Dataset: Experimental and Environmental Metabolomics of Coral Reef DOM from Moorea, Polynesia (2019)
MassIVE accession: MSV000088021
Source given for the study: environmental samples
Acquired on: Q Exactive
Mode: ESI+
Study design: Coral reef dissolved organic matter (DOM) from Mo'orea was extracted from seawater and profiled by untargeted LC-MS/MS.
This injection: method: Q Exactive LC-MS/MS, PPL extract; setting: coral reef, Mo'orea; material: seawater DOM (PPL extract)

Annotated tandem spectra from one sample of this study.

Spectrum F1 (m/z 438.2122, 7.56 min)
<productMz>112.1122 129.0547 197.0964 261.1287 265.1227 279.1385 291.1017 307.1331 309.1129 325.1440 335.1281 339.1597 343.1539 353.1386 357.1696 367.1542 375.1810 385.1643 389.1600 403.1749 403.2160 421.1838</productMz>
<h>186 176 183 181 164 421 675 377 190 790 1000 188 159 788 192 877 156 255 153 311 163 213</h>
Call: Ion C22H32NO8+, likely [M+NH4]+ of C22H28O8; structure open. Likely class: Prenol lipids. (p = 0.98).
Peak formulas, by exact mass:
403.1749 = C22H27O7+ (loss of H2O + NH3)
389.1600 = C21H25O7+ (loss of CH7NO)
385.1643 = C22H25O6+ (loss of 2 H2O + NH3)
375.1810 = C21H27O6+ (loss of CH5NO2)
367.1542 = C22H23O5+ (loss of H9NO3)
357.1696 = C21H25O5+ (loss of CH7NO3)
353.1386 = C21H21O5+ (loss of CH11NO3)
343.1539 = C20H23O5+ (loss of C2H9NO3)
339.1597 = C21H23O4+ (loss of CH9NO4)
335.1281 = C21H19O4+
325.1440 = C20H21O4+
309.1129 = C19H17O4+
307.1331 = C20H19O3+
291.1017 = C19H15O3+
279.1385 = C19H19O2+
197.0964 = C14H13O+
129.0547 = C6H9O3+

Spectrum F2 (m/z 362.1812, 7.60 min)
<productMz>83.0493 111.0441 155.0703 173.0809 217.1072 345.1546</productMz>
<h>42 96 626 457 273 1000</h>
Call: Ion C16H28NO8+, likely [M+NH4]+ of C16H24O8; structure open. Likely class: Carboxylic acids and derivatives. (p = 0.99).
Ranked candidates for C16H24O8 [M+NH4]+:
0.44 1,4,11,14-tetraoxacycloicosane-5,10,15,20-tetrone, O=C1CCCCC(=O)OCCOC(=O)CCCCC(=O)OCCO1
0.03 1,6,11,16-tetraoxacycloicosane-2,5,12,15-tetrone, O=C1CCC(=O)OCCCCOC(=O)CCC(=O)OCCCCO1
0.53 not listed
Peak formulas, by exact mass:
345.1546 = C16H25O8+ (loss of NH3)
217.1072 = C10H17O5+
173.0809 = C8H13O4+
155.0703 = C8H11O3+
111.0441 = C6H7O2+
83.0493 = C5H7O+

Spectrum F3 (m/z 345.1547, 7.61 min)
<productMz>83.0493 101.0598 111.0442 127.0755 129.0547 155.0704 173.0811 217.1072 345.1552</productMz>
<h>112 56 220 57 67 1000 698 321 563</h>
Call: Ion formula C16H25O8+; adduct and structure open. (p = 0.99).
Peak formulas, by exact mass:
345.1552 = precursor
217.1072 = C10H17O5+
173.0811 = C8H13O4+
155.0704 = C8H11O3+
129.0547 = C6H9O3+
127.0755 = C7H11O2+
111.0442 = C6H7O2+
101.0598 = C5H9O2+
83.0493 = C5H7O+
